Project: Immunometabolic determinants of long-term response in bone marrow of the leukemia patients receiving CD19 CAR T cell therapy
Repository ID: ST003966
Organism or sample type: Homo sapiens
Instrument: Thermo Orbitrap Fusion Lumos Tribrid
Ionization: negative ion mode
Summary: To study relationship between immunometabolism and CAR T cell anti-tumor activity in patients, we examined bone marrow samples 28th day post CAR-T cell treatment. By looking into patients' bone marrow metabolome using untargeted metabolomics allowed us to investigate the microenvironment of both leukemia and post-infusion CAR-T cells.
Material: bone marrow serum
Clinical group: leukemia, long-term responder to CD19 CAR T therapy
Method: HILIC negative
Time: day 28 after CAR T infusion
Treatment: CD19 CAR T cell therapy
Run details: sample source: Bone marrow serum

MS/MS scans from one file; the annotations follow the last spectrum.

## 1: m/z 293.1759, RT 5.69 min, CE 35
68.9953 Th, 25.6
71.0135 Th, 14.6 C3H3O2-
112.9851 Th, 33.3
136.0888 Th, 22.2 C9H12O-•
145.1230 Th, 10.4 C8H17O2-
192.1147 Th, 23.2 C12H16O2-•
193.1590 Th, 35.3 C13H21O-
220.1460 Th, 49.8 C14H20O2-•
221.1539 Th, 100.0 C14H21O2- (loss of C3H4O2)
236.1045 Th, 51.9 C13H16O4-•
## 2: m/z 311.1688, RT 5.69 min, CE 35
59.9113 Th, 6.3
61.9880 Th, 7.8
79.9568 Th, 9.1
103.0396 Th, 88.0 C4H7O3-
112.9850 Th, 6.4
168.9171 Th, 5.6
183.0114 Th, 100.0 C8H7O3S-
184.0194 Th, 13.7 C8H8O3S-•
311.1680 Th, 93.5 precursor
## 3: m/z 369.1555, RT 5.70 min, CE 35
59.0134 Th, 67.4 C2H3O2-
71.0134 Th, 41.1 C3H3O2-
75.0085 Th, 37.0 C2H3O3-
85.0290 Th, 78.3 C4H5O2-
103.0396 Th, 54.4 C4H7O3-
113.0239 Th, 100.0 C5H5O3-
114.0273 Th, 42.3
193.1223 Th, 70.6 C12H17O2-
194.1257 Th, 61.1
195.1288 Th, 55.7
## 4: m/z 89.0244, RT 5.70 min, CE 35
41.0029 Th, 26.5 C2HO- (loss of CH4O2)
43.0185 Th, 100.0 C2H3O- (loss of CH2O2)
71.0134 Th, 3.1
89.0239 Th, 52.8 precursor
## 5: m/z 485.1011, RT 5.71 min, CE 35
59.0134 Th, 27.3 C2H3O2-
71.0135 Th, 14.5 C3H3O2-
75.0084 Th, 16.9 C2H3O3-
85.0291 Th, 54.2 C4H5O2-
95.0134 Th, 22.5 C5H3O2-
99.0082 Th, 21.1 C4H3O3-
113.0239 Th, 100.0 C5H5O3-
175.0241 Th, 19.8 C6H7O6-
293.0543 Th, 26.3
311.0650 Th, 16.1
## 6: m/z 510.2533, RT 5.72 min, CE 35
61.9879 Th, 14.9
74.0243 Th, 5.5 C2H4NO2-
96.9596 Th, 100.0 HO4S-
98.9553 Th, 3.1
113.0238 Th, 3.3
## 7: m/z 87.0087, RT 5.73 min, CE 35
41.0029 Th, 100.0 C2HO- (loss of CH2O2)
41.9982 Th, 13.1
43.0185 Th, 35.0 C2H3O- (loss of CO2)
87.0083 Th, 70.5 precursor
## 8: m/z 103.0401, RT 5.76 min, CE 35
41.0029 Th, 6.6 C2HO- (loss of C2H6O2)
57.0342 Th, 100.0 C3H5O- (loss of CH2O2)
59.0134 Th, 34.9 C2H3O2- (loss of C2H4O)
73.0291 Th, 3.4
103.0396 Th, 41.1 precursor

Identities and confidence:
1 (293.1759): The ion is C17H25O4-.
2 (311.1688): Best ion formula, uncertain: C17H27O3S-.
Chance of each structure for C17H28O3S [M-H]-: 0.20 4-undecylbenzenesulfonic acid, CCCCCCCCCCCc1ccc(S(=O)(=O)O)cc1; 0.05 4-undecan-3-ylbenzenesulfonic acid, CCCCCCCCC(CC)c1ccc(S(=O)(=O)O)cc1; 0.05 4-undecan-2-ylbenzenesulfonic acid, CCCCCCCCCC(C)c1ccc(S(=O)(=O)O)cc1; 0.04 C11-LAS, CCCCCCC(CCCC)c1ccc(S(=O)(=O)O)cc1; 0.66 other
3 (369.1555): The ion is C18H25O8-.
4 (89.0244): The ion is C3H5O3-.
5 (485.1011): Likely formula C25H23ClO8 ([M-H]-, ion C25H22ClO8-).
Chance of each structure for C25H23ClO8 [M-H]-: 0.16 O=C(O)C1OC(Oc2ccc(C(O)(c3ccccc3)c3ccccc3Cl)cc2)C(O)C(O)C1O (in silico); 0.84 other
6 (510.2533): The ion is C26H40NO7S-.
7 (87.0087): The ion is C3H3O3-.
8 (103.0401): The ion is C4H7O3-.
